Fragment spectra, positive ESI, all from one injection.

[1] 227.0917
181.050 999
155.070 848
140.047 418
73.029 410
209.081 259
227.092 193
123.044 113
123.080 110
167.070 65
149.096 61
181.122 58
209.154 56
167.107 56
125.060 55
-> C11H15O5+; most likely C11H14O5 as [M+H]+. No structure assigned. Likely class: Organooxygen compounds. Observed at 116 s.
Structure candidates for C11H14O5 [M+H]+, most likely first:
COc1cc(C(=O)CCO)cc(OC)c1O 0.44
COc1cc(C(=O)CCO)cc(CO)c1O 0.03
something else 0.53
Peak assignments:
227.092 C11H15O5+ precursor
209.081 C11H13O4+ (loss of H2O)
181.050 C9H9O4+ (loss of C2H6O)
167.070 C9H11O3+ (loss of C2H4O2)
155.070 C8H11O3+ (loss of C3H4O2)
149.096 C10H13O+ (loss of CH2O4)
140.047 C7H8O3+•
125.060 C7H9O2+
123.044 C7H7O2+
73.029 C3H5O2+

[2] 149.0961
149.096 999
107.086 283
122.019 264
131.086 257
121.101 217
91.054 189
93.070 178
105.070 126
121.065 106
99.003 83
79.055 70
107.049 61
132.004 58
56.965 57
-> The ion is C10H13O+. Observed at 118 s.
Peak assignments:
149.096 C10H13O+ precursor
131.086 C10H11+ (loss of H2O)
121.065 C8H9O+ (loss of C2H4)
107.086 C8H11+ (loss of C2H2O)
107.049 C7H7O+ (loss of C3H6)
105.070 C8H9+ (loss of C2H4O)
93.070 C7H9+ (loss of C3H4O)
91.054 C7H7+ (loss of C3H6O)
79.055 C6H7+ (loss of C4H6O)

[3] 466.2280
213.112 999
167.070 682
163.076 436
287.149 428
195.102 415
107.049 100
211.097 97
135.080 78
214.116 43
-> C20H36NO11+; most likely C20H32O11 as [M+NH4]+. No structure assigned. Observed at 122 s.
Structure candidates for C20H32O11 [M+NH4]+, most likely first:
COc1cc(CCCO)cc(OC)c1OC(CO)COC1OC(CO)C(O)C(O)C1O (in silico) 0.14
COc1cc(OC(CO)COC2OC(CO)C(O)C(O)C2O)c(OC)cc1CCCO 0.06
something else 0.80
Peak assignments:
287.149 C14H23O6+
213.112 C11H17O4+
211.097 C11H15O4+
195.102 C11H15O3+
167.070 C9H11O3+
163.076 C10H11O2+
135.080 C9H11O+
107.049 C7H7O+

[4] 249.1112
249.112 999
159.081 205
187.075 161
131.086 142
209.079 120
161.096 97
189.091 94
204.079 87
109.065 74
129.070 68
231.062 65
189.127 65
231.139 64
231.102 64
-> The ion is C14H17O4+. Observed at 122 s.
Peak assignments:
249.112 C14H17O4+ precursor
231.102 C14H15O3+ (loss of H2O)
204.079 C12H12O3+•
189.091 C12H13O2+ (loss of C2H4O2)
187.075 C12H11O2+ (loss of C2H6O2)
161.096 C11H13O+ (loss of C3H4O3)
159.081 C11H11O+ (loss of C3H6O3)
131.086 C10H11+
129.070 C10H9+
109.065 C7H9O+

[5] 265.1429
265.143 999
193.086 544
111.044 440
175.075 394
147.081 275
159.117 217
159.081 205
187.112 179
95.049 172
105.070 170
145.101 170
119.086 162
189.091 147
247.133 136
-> The ion is C15H21O4+. Observed at 123 s.
Peak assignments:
265.143 C15H21O4+ precursor
247.133 C15H19O3+ (loss of H2O)
193.086 C11H13O3+ (loss of C4H8O)
189.091 C12H13O2+ (loss of C3H8O2)
187.112 C13H15O+ (loss of C2H6O3)
175.075 C11H11O2+ (loss of C4H10O2)
159.117 C12H15+
159.081 C11H11O+
147.081 C10H11O+
145.101 C11H13+
119.086 C9H11+
111.044 C6H7O2+
105.070 C8H9+
95.049 C6H7O+

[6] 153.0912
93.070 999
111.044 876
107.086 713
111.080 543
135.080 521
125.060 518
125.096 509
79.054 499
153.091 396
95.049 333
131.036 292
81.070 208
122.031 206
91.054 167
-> The ion is C9H13O2+. Observed at 123 s.
Peak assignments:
153.091 C9H13O2+ precursor
135.080 C9H11O+ (loss of H2O)
125.060 C7H9O2+ (loss of C2H4)
111.080 C7H11O+ (loss of C2H2O)
111.044 C6H7O2+ (loss of C3H6)
107.086 C8H11+ (loss of CH2O2)
95.049 C6H7O+ (loss of C3H6O)
93.070 C7H9+ (loss of C2H4O2)
91.054 C7H7+ (loss of C2H6O2)
81.070 C6H9+ (loss of C3H4O2)
79.054 C6H7+ (loss of C3H6O2)

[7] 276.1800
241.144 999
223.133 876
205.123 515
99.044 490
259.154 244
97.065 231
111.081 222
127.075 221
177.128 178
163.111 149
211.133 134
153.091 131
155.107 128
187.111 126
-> C13H26NO5+; most likely C13H22O5 as [M+NH4]+. No structure assigned. Observed at 124 s.
Peak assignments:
259.154 C13H23O5+ (loss of NH3)
241.144 C13H21O4+ (loss of H2O + NH3)
223.133 C13H19O3+ (loss of 2 H2O + NH3)
211.133 C12H19O3+ (loss of CH7NO2)
205.123 C13H17O2+ (loss of H9NO3)
187.111 C13H15O+ (loss of H11NO4)
177.128 C12H17O+ (loss of CH9NO4)
163.111 C11H15O+
155.107 C9H15O2+
127.075 C7H11O2+
111.081 C7H11O+
99.044 C5H7O2+
97.065 C6H9O+

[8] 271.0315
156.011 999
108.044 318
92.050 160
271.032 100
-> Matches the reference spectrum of sulfamethizole. Formula C9H10N4O2S2, ion [M+H]+, structure Cc1nnc(NS(=O)(=O)c2ccc(N)cc2)s1. Compound class: Benzenoids > Benzene and substituted derivatives. Observed at 124 s.
Peak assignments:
271.032 C9H11N4O2S2+ precursor
156.011 C6H6NO2S+ (*S(=O)(=O)c1ccc(N)cc1)
108.044 C6H6NO+
92.050 C6H6N+ (*c1ccc(N)cc1)

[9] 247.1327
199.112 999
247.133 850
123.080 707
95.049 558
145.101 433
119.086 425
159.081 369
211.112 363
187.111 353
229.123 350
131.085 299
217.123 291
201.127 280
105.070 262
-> The ion is C15H19O3+. Observed at 124 s.
Peak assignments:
247.133 C15H19O3+ precursor
229.123 C15H17O2+ (loss of H2O)
217.123 C14H17O2+ (loss of CH2O)
211.112 C15H15O+ (loss of 2 H2O)
201.127 C14H17O+ (loss of CH2O2)
199.112 C14H15O+ (loss of CH4O2)
187.111 C13H15O+ (loss of C2H4O2)
159.081 C11H11O+ (loss of C4H8O2)
145.101 C11H13+
131.085 C10H11+
119.086 C9H11+
105.070 C8H9+
95.049 C6H7O+

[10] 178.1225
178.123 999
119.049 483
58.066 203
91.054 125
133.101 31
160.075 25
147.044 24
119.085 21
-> The ion is C11H16NO+. Observed at 124 s.
Structure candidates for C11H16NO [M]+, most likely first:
(2-formylphenyl)methyl-trimethylazanium, C[N+](C)(C)Cc1ccccc1C=O 0.16
trimethyl(phenacyl)azanium, C[N+](C)(C)CC(=O)c1ccccc1 0.09
(3-formylphenyl)methyl-trimethylazanium, C[N+](C)(C)Cc1cccc(C=O)c1 0.06
something else 0.69
Peak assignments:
178.123 C11H16NO+ precursor
119.085 C9H11+ (loss of C2H5NO)
119.049 C8H7O+ (loss of C3H9N)
91.054 C7H7+ (loss of C4H9NO)
58.066 C3H8N+

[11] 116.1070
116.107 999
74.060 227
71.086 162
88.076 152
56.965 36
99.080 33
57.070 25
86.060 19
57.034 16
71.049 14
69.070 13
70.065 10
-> The ion is C6H14NO+. Likely class: Fatty Acyls. Observed at 125 s.
Peak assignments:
116.107 C6H14NO+ precursor
99.080 C6H11O+ (loss of NH3)
88.076 C4H10NO+ (loss of C2H4)
86.060 C4H8NO+ (loss of C2H6)
74.060 C3H8NO+ (loss of C3H6)
71.086 C5H11+ (loss of CH3NO)
71.049 C4H7O+ (loss of C2H7N)
70.065 C4H8N+ (loss of C2H6O)
69.070 C5H9+ (loss of CH5NO)
57.070 C4H9+ (loss of C2H5NO)
57.034 C3H5O+ (loss of C3H9N)

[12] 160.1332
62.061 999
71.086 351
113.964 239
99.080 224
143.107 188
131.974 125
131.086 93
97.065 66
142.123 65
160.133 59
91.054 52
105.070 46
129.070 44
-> The ion is C8H18NO2+. Likely class: Organonitrogen compounds. Observed at 126 s.
Peak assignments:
160.133 C8H18NO2+ precursor
143.107 C8H15O2+ (loss of NH3)
142.123 C8H16NO+ (loss of H2O)
99.080 C6H11O+ (loss of C2H7NO)
97.065 C6H9O+ (loss of C2H9NO)
71.086 C5H11+ (loss of C3H7NO2)
62.061 C2H8NO+ (loss of C6H10O)

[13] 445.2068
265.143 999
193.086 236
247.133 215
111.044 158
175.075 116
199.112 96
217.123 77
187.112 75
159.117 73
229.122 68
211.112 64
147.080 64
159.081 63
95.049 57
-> Level 2: C21H32O10 | [M+H]+ | CC(C=CC1(O)C2(C)COC1(C)CC(OC1OC(CO)C(O)C(O)C1O)C2)=CC(=O)O A positional isomer or stereoisomer could give the same spectrum. (Lipids and lipid-like molecules > Prenol lipids). Observed at 126 s.
Peak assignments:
265.143 C15H21O4+
247.133 C15H19O3+
229.122 C15H17O2+
217.123 C14H17O2+
211.112 C15H15O+
199.112 C14H15O+
193.086 C11H13O3+
187.112 C13H15O+
175.075 C11H11O2+
159.117 C12H15+
159.081 C11H11O+
147.080 C10H11O+
111.044 C6H7O2+
95.049 C6H7O+

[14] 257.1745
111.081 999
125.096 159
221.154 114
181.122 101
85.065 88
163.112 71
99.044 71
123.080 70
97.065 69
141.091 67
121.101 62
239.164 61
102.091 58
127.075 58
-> The ion is C14H25O4+. Observed at 127 s.
Peak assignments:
239.164 C14H23O3+ (loss of H2O)
221.154 C14H21O2+ (loss of 2 H2O)
181.122 C11H17O2+ (loss of C3H8O2)
163.112 C11H15O+ (loss of C3H10O3)
141.091 C8H13O2+
127.075 C7H11O2+
111.081 C7H11O+
99.044 C5H7O2+
97.065 C6H9O+
85.065 C5H9O+

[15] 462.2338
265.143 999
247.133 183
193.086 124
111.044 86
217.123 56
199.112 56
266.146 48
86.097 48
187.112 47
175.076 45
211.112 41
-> C21H36NO10+; most likely C21H32O10 as [M+NH4]+. No structure assigned. Likely class: Prenol lipids. Observed at 127 s.
Structure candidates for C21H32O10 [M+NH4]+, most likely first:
dihydrophaseic acid 4-O-glucoside, CC(C=CC1(O)C2(C)COC1(C)CC(OC1OC(CO)C(O)C(O)C1O)C2)=CC(=O)O 0.27
CC1C2(OC3OC(CO)C(O)C(O)C3O)CC34CC(=O)OC3(CC(O)C4C)C1(C)CO2 0.05
something else 0.68
Peak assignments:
265.143 C15H21O4+
247.133 C15H19O3+
217.123 C14H17O2+
211.112 C15H15O+
199.112 C14H15O+
193.086 C11H13O3+
187.112 C13H15O+
175.076 C11H11O2+
111.044 C6H7O2+

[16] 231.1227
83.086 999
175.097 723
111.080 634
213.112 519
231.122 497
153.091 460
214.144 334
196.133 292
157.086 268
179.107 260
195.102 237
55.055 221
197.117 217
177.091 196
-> The ion is C11H19O5+. Observed at 128 s.
Structure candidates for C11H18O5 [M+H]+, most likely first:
8-(oxiran-2-ylmethoxy)-8-oxooctanoic acid, O=C(O)CCCCCCC(=O)OCC1CO1 0.10
something else 0.90
Peak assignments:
231.122 C11H19O5+ precursor
213.112 C11H17O4+ (loss of H2O)
195.102 C11H15O3+ (loss of 2 H2O)
177.091 C11H13O2+ (loss of 3 H2O)
175.097 C8H15O4+ (loss of C3H4O)
157.086 C8H13O3+ (loss of C3H6O2)
153.091 C9H13O2+ (loss of C2H6O3)
111.080 C7H11O+
83.086 C6H11+
55.055 C4H7+

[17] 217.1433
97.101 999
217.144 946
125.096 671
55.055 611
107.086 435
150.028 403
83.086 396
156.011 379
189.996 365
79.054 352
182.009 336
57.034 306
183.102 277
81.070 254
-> The ion is C11H21O4+. Observed at 129 s.
Structure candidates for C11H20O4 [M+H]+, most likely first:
Dimethyl azelate, COC(=O)CCCCCCCC(=O)OC 0.25
azelaic acid monoethyl ester, CCOC(=O)CCCCCCCC(=O)O 0.10
something else 0.65
Peak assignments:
217.144 C11H21O4+ precursor
183.102 C10H15O3+ (loss of CH6O)
107.086 C8H11+
97.101 C7H13+
83.086 C6H11+
81.070 C6H9+
79.054 C6H7+
57.034 C3H5O+
55.055 C4H7+

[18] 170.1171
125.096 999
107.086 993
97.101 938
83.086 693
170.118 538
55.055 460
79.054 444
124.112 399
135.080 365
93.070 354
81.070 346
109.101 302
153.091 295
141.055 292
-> The ion is C9H16NO2+. Observed at 130 s.
Peak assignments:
170.118 C9H16NO2+ precursor
153.091 C9H13O2+ (loss of NH3)
135.080 C9H11O+ (loss of H2O + NH3)
124.112 C8H14N+ (loss of CH2O2)
109.101 C8H13+ (loss of CH3NO2)
107.086 C8H11+ (loss of CH5NO2)
97.101 C7H13+ (loss of C2H3NO2)
93.070 C7H9+ (loss of C2H7NO2)
83.086 C6H11+ (loss of C3H5NO2)
81.070 C6H9+ (loss of C3H7NO2)
79.054 C6H7+ (loss of C3H9NO2)
55.055 C4H7+

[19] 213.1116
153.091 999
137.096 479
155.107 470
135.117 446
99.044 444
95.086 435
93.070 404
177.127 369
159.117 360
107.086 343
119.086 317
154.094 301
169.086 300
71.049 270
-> C11H17O4+; most likely C11H16O4 as [M+H]+. No structure assigned. Observed at 130 s.
Peak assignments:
169.086 C9H13O3+ (loss of C2H4O)
155.107 C9H15O2+ (loss of C2H2O2)
153.091 C9H13O2+ (loss of C2H4O2)
137.096 C9H13O+ (loss of C2H4O3)
135.117 C10H15+ (loss of CH2O4)
119.086 C9H11+ (loss of C2H6O4)
107.086 C8H11+
99.044 C5H7O2+
95.086 C7H11+
93.070 C7H9+
71.049 C4H7O+

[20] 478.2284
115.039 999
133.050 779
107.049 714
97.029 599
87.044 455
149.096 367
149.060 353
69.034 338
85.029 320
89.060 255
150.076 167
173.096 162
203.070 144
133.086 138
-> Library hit: CC(CCc1ccc(O)cc1)OC1OC(COC2OCC(O)(CO)C2O)C(O)C(O)C1O; C21H32O11; [M+NH4]+. Regioisomers cannot be ruled out by MS2. Compound class: Lipids and lipid-like molecules > Fatty Acyls. Observed at 130 s.
Peak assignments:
203.070 C12H11O3+
173.096 C12H13O+
150.076 C5H12NO4+
149.096 C10H13O+
149.060 C9H9O2+
133.050 C5H9O4+
115.039 C5H7O3+
107.049 C7H7O+
97.029 C5H5O2+
87.044 C4H7O2+
85.029 C4H5O2+
69.034 C4H5O+

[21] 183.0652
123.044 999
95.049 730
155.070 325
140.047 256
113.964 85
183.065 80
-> C9H11O4+; most likely C9H10O4 as [M+H]+. No structure assigned. Observed at 135 s.
Structure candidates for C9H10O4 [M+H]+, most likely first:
Syringaldehyde, COc1cc(C=O)cc(OC)c1O 0.29
5-hydroxy-2,4-dimethoxybenzaldehyde, COc1cc(OC)c(C=O)cc1O 0.03
4-hydroxy-2,5-dimethoxybenzaldehyde, COc1cc(C=O)c(OC)cc1O 0.03
something else 0.65
Peak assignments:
183.065 C9H11O4+ precursor
155.070 C8H11O3+ (loss of CO)
140.047 C7H8O3+•
123.044 C7H7O2+ (loss of C2H4O2)
95.049 C6H7O+ (loss of C3H4O3)

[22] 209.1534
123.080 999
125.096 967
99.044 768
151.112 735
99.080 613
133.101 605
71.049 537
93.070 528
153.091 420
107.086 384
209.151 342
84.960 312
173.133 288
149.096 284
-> The ion is C13H21O2+. Observed at 137 s.
Peak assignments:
209.151 C13H21O2+ precursor
173.133 C13H17+ (loss of 2 H2O)
153.091 C9H13O2+ (loss of C4H8)
151.112 C10H15O+ (loss of C3H6O)
149.096 C10H13O+ (loss of C3H8O)
107.086 C8H11+
99.080 C6H11O+
99.044 C5H7O2+
93.070 C7H9+
71.049 C4H7O+

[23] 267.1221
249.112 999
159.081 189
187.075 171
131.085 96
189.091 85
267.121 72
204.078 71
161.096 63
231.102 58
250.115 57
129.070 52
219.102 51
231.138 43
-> The ion is C14H19O5+. Observed at 137 s.
Peak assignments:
267.121 C14H19O5+ precursor
249.112 C14H17O4+ (loss of H2O)
231.102 C14H15O3+ (loss of 2 H2O)
219.102 C13H15O3+ (loss of CH4O2)
189.091 C12H13O2+ (loss of C2H6O3)
187.075 C12H11O2+ (loss of C2H8O3)
161.096 C11H13O+
159.081 C11H11O+
131.085 C10H11+
129.070 C10H9+

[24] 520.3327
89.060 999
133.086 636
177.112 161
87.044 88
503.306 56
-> Putatively undecaethylene glycol (C22H46O12, [M+NH4]+): OCCOCCOCCOCCOCCOCCOCCOCCOCCOCCOCCO. Belongs to Organic oxygen compounds > Organooxygen compounds. Observed at 138 s.
Peak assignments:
503.306 C22H47O12+ (loss of NH3)
177.112 C8H17O4+ (*CCOCCOCCOCCO)
89.060 C4H9O2+ (*CCOCCO)
87.044 C4H7O2+

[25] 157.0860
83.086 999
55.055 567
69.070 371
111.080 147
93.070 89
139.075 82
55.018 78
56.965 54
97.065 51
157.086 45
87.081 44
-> The ion is C8H13O3+. Observed at 138 s.
Peak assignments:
157.086 C8H13O3+ precursor
139.075 C8H11O2+ (loss of H2O)
111.080 C7H11O+ (loss of CH2O2)
97.065 C6H9O+ (loss of C2H4O2)
93.070 C7H9+ (loss of CH2O2 + H2O)
87.081 C5H11O+ (loss of C3H2O2)
83.086 C6H11+ (loss of C2H2O3)
69.070 C5H9+ (loss of C3H4O3)
55.055 C4H7+
55.018 C3H3O+

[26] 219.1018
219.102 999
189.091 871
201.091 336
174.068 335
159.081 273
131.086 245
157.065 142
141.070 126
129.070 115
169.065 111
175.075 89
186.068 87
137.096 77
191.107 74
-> The ion is C13H15O3+. Observed at 138 s.
Peak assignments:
219.102 C13H15O3+ precursor
201.091 C13H13O2+ (loss of H2O)
191.107 C12H15O2+ (loss of CO)
189.091 C12H13O2+ (loss of CH2O)
175.075 C11H11O2+ (loss of C2H4O)
174.068 C11H10O2+•
169.065 C12H9O+ (loss of CH6O2)
159.081 C11H11O+ (loss of C2H4O2)
157.065 C11H9O+ (loss of C2H6O2)
141.070 C11H9+ (loss of C2H6O3)
137.096 C9H13O+ (loss of C4H2O2)
131.086 C10H11+ (loss of C3H4O3)
129.070 C10H9+ (loss of C3H6O3)

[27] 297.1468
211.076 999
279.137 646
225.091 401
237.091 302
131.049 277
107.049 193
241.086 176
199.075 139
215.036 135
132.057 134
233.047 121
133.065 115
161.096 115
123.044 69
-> C19H21O3+; most likely C19H20O3 as [M+H]+. No structure assigned. Observed at 140 s.
Structure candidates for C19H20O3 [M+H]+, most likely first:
Acerogenin L, O=C1CCCCc2ccc(cc2)Oc2cc(ccc2O)CC1 0.06
Oc1ccc2cc1Oc1ccc(cc1)CCC(O)CCC=C2 (in silico) 0.04
something else 0.90
Peak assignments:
279.137 C19H19O2+ (loss of H2O)
241.086 C15H13O3+ (loss of C4H8)
237.091 C16H13O2+ (loss of C3H8O)
225.091 C15H13O2+ (loss of C4H8O)
211.076 C14H11O2+ (loss of C5H10O)
199.075 C13H11O2+ (loss of C6H10O)
161.096 C11H13O+
133.065 C9H9O+
132.057 C9H8O+•
131.049 C9H7O+
123.044 C7H7O2+
107.049 C7H7O+

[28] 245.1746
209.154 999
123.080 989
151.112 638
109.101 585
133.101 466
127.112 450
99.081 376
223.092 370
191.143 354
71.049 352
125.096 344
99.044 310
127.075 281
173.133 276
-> C13H25O4+; most likely C13H24O4 as [M+H]+. No structure assigned. Observed at 140 s.
Peak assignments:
209.154 C13H21O2+ (loss of 2 H2O)
191.143 C13H19O+ (loss of 3 H2O)
173.133 C13H17+ (loss of H8O4)
151.112 C10H15O+ (loss of C3H10O3)
127.112 C8H15O+
127.075 C7H11O2+
109.101 C8H13+
99.081 C6H11O+
99.044 C5H7O2+
71.049 C4H7O+

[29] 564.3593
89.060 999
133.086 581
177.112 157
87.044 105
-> [M+NH4]+, C24H50O13, OCCOCCOCCOCCOCCOCCOCCOCCOCCOCCOCCOCCO, dodecaethylene glycol [level 2]. Belongs to Organic oxygen compounds / Organooxygen compounds. Observed at 143 s.
Peak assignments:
177.112 C8H17O4+ (*CCOCCOCCOCCO)
89.060 C4H9O2+ (*CCOCCO)
87.044 C4H7O2+

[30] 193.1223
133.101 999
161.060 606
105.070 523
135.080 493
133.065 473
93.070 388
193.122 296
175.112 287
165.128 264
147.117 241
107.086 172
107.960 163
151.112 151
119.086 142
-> The ion is C12H17O2+. Observed at 144 s.
Structure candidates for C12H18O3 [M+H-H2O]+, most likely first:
Jasmonic acid, CCC=CCC1C(=O)CCC1CC(=O)O 0.11
something else 0.89
Peak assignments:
193.122 C12H17O2+ precursor
175.112 C12H15O+ (loss of H2O)
165.128 C11H17O+ (loss of CO)
151.112 C10H15O+ (loss of C2H2O)
147.117 C11H15+ (loss of CH2O2)
135.080 C9H11O+ (loss of C3H6O)
133.065 C9H9O+ (loss of C3H8O)
119.086 C9H11+ (loss of C3H6O2)
107.086 C8H11+ (loss of C4H6O2)
105.070 C8H9+ (loss of C4H8O2)
93.070 C7H9+

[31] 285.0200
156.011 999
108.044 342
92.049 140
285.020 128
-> Sulfachloropyridazine, C10H9ClN4O2S, [M+H]+, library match (level 2). SMILES c1cc(N)ccc1S(=O)(=O)Nc1ccc(Cl)nn1 The spectrum does not separate it from Sulfaclozine (Nc1ccc(S(=O)(=O)Nc2cncc(Cl)n2)cc1). Compound class: Benzenoids > Benzene and substituted derivatives. Observed at 146 s.
Peak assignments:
285.020 C10H10ClN4O2S+ precursor
156.011 C6H6NO2S+
108.044 C6H6NO+
92.049 C6H6N+

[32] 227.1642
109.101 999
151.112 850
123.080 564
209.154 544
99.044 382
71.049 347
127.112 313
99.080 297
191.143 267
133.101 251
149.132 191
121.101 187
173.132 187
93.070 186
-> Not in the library, but it fragments like 7-methylidene-10-oxo-4-propan-2-ylundec-5-enoic acid (C=C(C=CC(CCC(=O)O)C(C)C)CCC(C)=O) offset by -26.0157 = -C2H2. Likely C13H22O3, observed as [M+H]+. Treat the relationship as a lead only. Observed at 146 s.
Peak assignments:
209.154 C13H21O2+ (loss of H2O)
191.143 C13H19O+ (loss of 2 H2O)
173.132 C13H17+ (loss of 3 H2O)
151.112 C10H15O+ (loss of C3H8O2)
149.132 C11H17+ (loss of C2H6O3)
127.112 C8H15O+
109.101 C8H13+
99.044 C5H7O2+
93.070 C7H9+
71.049 C4H7O+

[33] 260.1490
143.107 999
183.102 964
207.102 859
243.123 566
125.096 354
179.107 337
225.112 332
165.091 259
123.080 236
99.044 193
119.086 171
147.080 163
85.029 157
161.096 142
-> C12H22NO5+; most likely C12H18O5 as [M+NH4]+. No structure assigned. Observed at 147 s.
Peak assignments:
243.123 C12H19O5+ (loss of NH3)
225.112 C12H17O4+ (loss of H2O + NH3)
207.102 C12H15O3+ (loss of 2 H2O + NH3)
183.102 C10H15O3+ (loss of C2H7NO2)
179.107 C11H15O2+ (loss of CH7NO3)
165.091 C10H13O2+ (loss of C2H9NO3)
161.096 C11H13O+ (loss of CH9NO4)
147.080 C10H11O+
143.107 C8H15O2+
119.086 C9H11+
99.044 C5H7O2+
85.029 C4H5O2+

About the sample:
Source: Homo sapiens
Acquired on: Q Exactive
Extract: ethanol-water (9:1)
Material: vagina
Method: C18 positive ESI, Q Exactive
Clinical group: healthy
Dataset: Amerindians UrbanizationGradient
